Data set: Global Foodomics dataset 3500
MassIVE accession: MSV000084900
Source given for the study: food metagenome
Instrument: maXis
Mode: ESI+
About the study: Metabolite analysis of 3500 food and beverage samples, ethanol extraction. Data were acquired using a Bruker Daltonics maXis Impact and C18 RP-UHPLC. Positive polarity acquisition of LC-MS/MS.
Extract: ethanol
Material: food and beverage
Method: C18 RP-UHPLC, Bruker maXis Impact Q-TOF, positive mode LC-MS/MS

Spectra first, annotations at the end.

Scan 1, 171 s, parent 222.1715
(163.1227, 100) <C10H15N2+ (CH5N3 lost)>; (122.0843, 16) <C7H10N2+•>; (121.0756, 13) <C7H9N2+ (C4H11N3 lost)>; (139.0859, 7); (164.1265, 7); (80.0506, 3); (222.1725, 2) <precursor>; (130.9998, 2); (123.0885, 2); (205.1443, 2)
Scan 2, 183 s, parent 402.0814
(147.0443, 100) <C9H7O2+>; (279.0501, 40) <C13H11O7+ (C6H5NO2 lost)>; (124.0374, 12); (119.0482, 12) <C8H7O+>; (115.9583, 10); (148.0480, 7); (280.0549, 6); (133.9694, 5); (91.0545, 4); (164.9820, 3); (106.0302, 3)
Scan 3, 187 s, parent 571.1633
(571.1638, 100) <precursor>; (509.1639, 18) <C22H30NaO12+ (CH2O3 lost)>; (461.1252, 8) <C17H26NaO13+ (C6H6O2 lost)>; (510.1703, 8) <C22H31NaO12+•>; (427.1248, 5) <C19H23O11+ (C4H9NaO4 lost)>; (399.1207, 3); (409.1158, 3); (329.0921, 2); (185.0415, 2) <C6H10NaO5+>; (511.1583, 2); (443.1271, 2); (553.1552, 2) <C23H30NaO14+ (H2O lost)>; (311.0752, 2) <C14H15O8+>; (439.1288, 2); (469.1335, 2); (428.1206, 2)
Scan 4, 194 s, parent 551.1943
(551.1942, 100) <precursor>; (489.1947, 22) <C25H23F2N8O+ (CH2O3 lost)>; (490.1989, 6); (407.1497, 6); (461.1261, 4) <C22H15F2N8O2+ (C4H10O2 lost)>; (449.1562, 3); (491.1693, 3) <C24H22FN7O4+•>; (419.1466, 2) <C21H19N6O4+ (C5H6F2N2 lost)>; (357.1528, 2) <C19H19F2N4O+ (C7H6N4O3 lost)>; (492.1800, 2) <C24H23FN7O4+ (C2H2FN lost)>; (533.1873, 2) <C26H23F2N8O3+ (H2O lost)>; (449.1911, 1)
Scan 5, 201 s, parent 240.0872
(190.0501, 100) <C10H8NO3+ (CH6O2 lost)>; (152.0705, 40) <C8H10NO2+ (C3H4O3 lost)>; (194.0805, 33) <C10H12NO3+ (CH2O2 lost)>; (180.0653, 18) <C9H10NO3+ (C2H4O2 lost)>; (134.0608, 18) <C8H8NO+ (C3H6O4 lost)>; (191.0534, 11); (162.0544, 10) <C9H8NO2+ (C2H6O3 lost)>; (107.0487, 6) <C7H7O+ (C4H7NO4 lost)>; (106.0643, 6) <C7H8N+ (C4H6O5 lost)>; (222.0747, 5); (208.0593, 4); (124.0435, 4); (134.9015, 4); (150.0521, 4); (195.0844, 3); (197.1068, 3); (153.0723, 3)
Scan 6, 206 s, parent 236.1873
(177.1383, 100) <C11H17N2+ (CH5N3 lost)>; (135.0923, 19) <C8H11N2+ (C4H11N3 lost)>; (136.0986, 15) <C8H12N2+•>; (178.1409, 4); (121.0756, 3); (236.1840, 3); (153.1007, 3); (147.0914, 3); (162.1103, 2); (148.0979, 2); (84.9599, 2)
Scan 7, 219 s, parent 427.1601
(121.0650, 100) <C8H9O+>; (127.0389, 97) <C6H7O3+>; (99.0445, 46) <C5H7O2+>; (103.0391, 38) <C4H7O3+>; (85.0285, 21) <C4H5O2+>; (109.0290, 20) <C6H5O2+>; (145.0494, 12) <C6H9O4+>; (122.0676, 11); (187.0764, 11); (81.0335, 10) <C5H5O+>; (183.0823, 7); (229.0873, 6); (128.0446, 6); (149.0600, 6) <C9H9O2+>; (163.0745, 6) <C10H11O2+>; (201.0955, 6); (104.0414, 5); (82.0356, 5); (175.0760, 4); (201.0113, 3); (97.0264, 3)
Scan 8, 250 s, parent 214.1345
(214.1337, 100) <precursor>; (197.1077, 65) <C13H13N2+ (NH3 lost)>; (180.0811, 12); (153.0694, 9) <C12H9+ (CH7N3 lost)>; (172.1126, 9) <C12H14N+ (CH2N2 lost)>; (155.0856, 8) <C12H11+ (CH5N3 lost)>; (172.0867, 8) <C10H10N3+ (C3H6 lost)>; (144.0802, 6) <C10H10N+ (C3H6N2 lost)>; (198.1100, 6); (143.0733, 5); (170.0939, 5); (129.0708, 4) <C10H9+ (C3H7N3 lost)>; (157.0880, 4); (156.0801, 3) <C11H10N+ (C2H6N2 lost)>; (91.0561, 3); (117.0704, 3) <C9H9+ (C4H7N3 lost)>; (168.0836, 3); (181.0846, 3); (154.0791, 2); (182.0853, 2); (84.9589, 2); (132.0806, 2); (118.0652, 2); (115.0544, 2); (187.1202, 2); (196.1018, 2); (129.0477, 2); (116.0564, 2); (130.0662, 2); (171.0949, 2); (128.0621, 2); (155.0612, 2); (184.0893, 2); (131.0722, 2); (149.9404, 1); (186.0939, 1)
Scan 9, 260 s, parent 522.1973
(97.0285, 100) <C5H5O2+>; (220.0610, 44) <C11H10NO4+>; (254.0651, 19) <C11H12NO6+>; (400.1234, 18) <C17H22NO10+ (C8H10O lost)>; (238.0702, 17) <C11H12NO5+>; (124.0400, 14) <C6H6NO2+>; (106.0295, 7) <C6H4NO+>; (255.0676, 7); (221.0710, 6); (149.0112, 5); (401.1243, 4); (194.9317, 4); (462.0878, 4); (320.9079, 4)
Scan 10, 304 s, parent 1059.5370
(171.0649, 100) <C8H11O4+>; (231.0862, 59) <C10H15O6+>; (172.0689, 16); (111.0424, 11); (83.0491, 8) <C5H7O+>; (437.3399, 8) <C30H45O2+>; (163.0596, 7) <C6H11O5+>; (129.0551, 6) <C6H9O3+>; (127.0405, 5); (141.0192, 4) <C6H5O4+>; (145.0495, 3); (90.9756, 3)
Scan 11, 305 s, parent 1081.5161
(1081.5176, 100) <precursor>; (743.4407, 12); (361.0715, 7) <C21H13O6+>; (744.4379, 6); (745.4473, 3)
Scan 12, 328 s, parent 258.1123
(198.0912, 100) <C13H12NO+ (C2H4O2 lost)>; (216.1027, 51) <C13H14NO2+ (C2H2O lost)>; (131.0011, 37); (153.0710, 21); (129.0698, 18) <C10H9+ (C5H7NO3 lost)>; (157.0642, 17) <C11H9O+ (C4H7NO2 lost)>; (149.0122, 17); (180.0793, 12); (199.0930, 12); (131.0862, 9) <C10H11+ (C5H5NO3 lost)>; (167.0233, 7); (183.0682, 7); (112.9912, 6); (70.0294, 6) <C3H4NO+ (C12H12O2 lost)>; (181.0653, 6) <C13H9O+ (C2H7NO2 lost)>; (196.0766, 6) <C13H10NO+ (C2H6O2 lost)>; (217.1065, 5); (172.0774, 5); (170.0971, 5) <C12H12N+ (C3H4O3 lost)>; (91.0563, 5); (244.0983, 5); (155.0545, 4); (181.0882, 4); (143.0858, 3); (171.0826, 3); (128.0647, 3); (154.0752, 3)
Scan 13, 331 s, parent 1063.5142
(1063.5056, 100) <precursor>; (361.0748, 20) <C12H18NaO11+>; (725.4249, 19); (726.4247, 7); (343.0656, 5) <C14H15O10+>; (226.9510, 5); (231.0882, 5); (379.0813, 3) <C21H15O7+>; (423.3658, 3); (299.0801, 3)
Scan 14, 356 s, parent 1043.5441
(231.0868, 100) <C10H15O6+>; (111.0443, 79) <C6H7O2+>; (421.3478, 77) <C30H45O+>; (171.0654, 57) <C8H11O4+>; (422.3513, 27); (439.3549, 18); (141.0191, 14) <C6H5O4+>; (232.0891, 10); (159.0294, 10) <C6H7O5+>; (215.1782, 10); (83.0495, 10) <C5H7O+>; (203.1844, 9); (149.1352, 8); (403.3364, 8) <C30H43+>; (440.3603, 8); (205.1588, 8) <C14H21O+>; (219.1719, 8); (597.3747, 7); (670.4411, 7); (189.1645, 7) <C14H21+>; (409.3475, 7) <C29H45O+>; (669.4469, 7); (145.0492, 6) <C6H9O4+>; (112.0475, 6); (201.1601, 5); (172.0698, 5); (129.0542, 5) <C6H9O3+>; (163.0605, 5) <C6H11O5+>; (187.1483, 5) <C14H19+>; (206.1643, 4); (147.1144, 4); (111.0809, 4); (175.1488, 4); (226.9597, 3); (364.3050, 3); (161.1335, 3)
Scan 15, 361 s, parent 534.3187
(184.0736, 100) <C5H15NO4P+>; (499.7366, 17); (499.2365, 15); (104.1067, 13) <C5H14NO+>; (481.0889, 13); (425.0916, 13); (185.0773, 10); (490.2331, 10); (261.0299, 9); (215.1802, 8) <C16H23+>; (482.0945, 5); (407.1001, 5); (490.7323, 5); (161.1301, 4)
Scan 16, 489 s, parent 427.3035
(427.3026, 100) <precursor>; (311.2948, 18) <C20H39O2+ (C2H5NaO4 lost)>; (312.2973, 2); (337.2057, 1); (425.4020, 1)
Scan 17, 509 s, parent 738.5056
(433.2323, 100) <C19H39NaO7P+>; (184.0725, 69); (306.2776, 49) <C18H37NNaO+>; (313.2740, 31) <C19H37O3+>; (308.2965, 27); (434.2370, 23); (738.5089, 22) <precursor>; (185.0750, 16); (478.3289, 14); (195.0035, 12) <C3H9NaO6P+>; (457.2293, 11); (426.2391, 11); (599.5136, 11); (502.3298, 10) <C26H49NO6P+>; (337.2683, 9); (339.2878, 9); (331.2172, 7); (603.5271, 7); (265.2517, 6) <C18H33O+>; (625.4739, 6); (479.3326, 6); (504.3484, 6); (736.5120, 6); (601.5123, 6); (735.5061, 6); (337.2003, 5) <C19H29O5+>; (80.9491, 5); (319.1950, 5); (123.0403, 4); (307.2835, 4); (335.1646, 4) <C22H23O3+>; (600.5018, 4); (415.2278, 4); (120.9630, 4); (577.5250, 4); (309.2930, 4)
Scan 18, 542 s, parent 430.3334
(120.0806, 100) <C8H10N+>; (166.0863, 42) <C9H12NO2+>; (121.0829, 11); (311.3002, 6); (149.0597, 5) <C9H9O2+>; (427.3395, 5); (121.1013, 4) <C9H13+>; (131.0500, 4) <C9H7O+>; (90.9756, 4); (167.0912, 3); (428.3474, 3); (123.1196, 3); (135.1156, 3); (109.1002, 3)
Scan 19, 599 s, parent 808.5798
(146.9813, 100) <C2H5NaO4P+>; (808.5793, 82) <precursor>; (625.5149, 51); (749.5073, 46) <C41H75NaO8P+ (C3H9N lost)>; (184.0731, 46); (751.5214, 30) <C41H77NaO8P+ (C3H7N lost)>; (750.5090, 25); (627.5305, 25) <C39H72NaO4+ (C5H12NO4P lost)>; (626.5181, 23); (603.5353, 15) <C39H71O4+>; (605.5449, 14); (806.5617, 13); (752.5236, 12); (86.0959, 11) <C5H12N+>; (604.5370, 9); (623.4983, 8); (747.4942, 7); (628.5350, 6); (606.5493, 4); (164.9917, 4) <C2H7NaO5P+>; (624.5033, 4); (748.4944, 4); (147.9862, 4); (465.2388, 3); (601.5165, 3); (467.2491, 3); (753.5262, 2); (267.2681, 2); (524.3130, 2); (469.2705, 2)

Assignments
1 (222.1715): Ion C11H20N5+, likely [M+H]+ of C11H19N5; structure open. Class: Diazines.
2 (402.0814): The ion is C19H16NO9+. Class: Carboxylic acids and derivatives.
3 (571.1633): The ion is C23H32NaO15+.
4 (551.1943): Formula C26H24F2N8O4 ([M+H]+), rings plus double bonds: 18. No structure assigned.
5 (240.0872): Ion C11H14NO5+, likely [M+H]+ of C11H13NO5; structure open.
Possible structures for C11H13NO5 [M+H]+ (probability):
- monocillinol B, C=C1OC2C=C(C(=O)OC)CC(O)C2NC1=O 29%
- none of these 71%
6 (236.1873): Ion C12H22N5+, likely [M+H]+ of C12H21N5; structure open.
7 (427.1601): The ion is C20H27O10+.
Possible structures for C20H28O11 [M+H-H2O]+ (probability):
- CC(O)(CC(=O)O)CC(=O)OCC1OC(Oc2ccc(CCO)cc2)C(O)C(O)C1O 21%
- none of these 79%
8 (214.1345): Ion C13H16N3+, likely [M+H]+ of C13H15N3; structure open.
9 (522.1973): Ion C25H32NO11+, likely [M+H]+ of C25H31NO11; structure open.
Possible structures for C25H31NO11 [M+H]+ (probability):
- O=C(OCC1(O)COC(OC2C(OCCc3ccccc3)OC(CO)C(O)C2O)C1O)c1cccnc1 (in silico) 17%
- none of these 83%
10 (1059.5370): The ion is C52H83O22+. Class: Prenol lipids.
11 (1081.5161): The ion is C52H82NaO22+. Class: Prenol lipids.
12 (258.1123): Ion C15H16NO3+, likely [M+H]+ of C15H15NO3; structure open.
13 (1063.5142): Ion C52H80NaO21+, likely [M+Na]+ of C52H80O21; structure open.
14 (1043.5441): Ion C52H83O21+, likely [M+H]+ of C52H82O21; structure open. Class: Prenol lipids.
15 (534.3187): The ion is C26H49NO8P+. Class: Glycerophospholipids.
16 (427.3035): Ion C22H44NaO6+, likely [M+Na]+ of C22H44O6; structure open. Class: Glycerolipids. This ion alone may not settle the call.
17 (738.5056): The ion is C39H74NNaO8P+.
18 (430.3334): Ion C27H44NO3+, likely [M+H]+ of C27H43NO3; structure open. Class: Carboxylic acids and derivatives.
19 (808.5798): Ion C44H84NNaO8P+; neutral C44H84NO8P, RDBE 4; structure open.
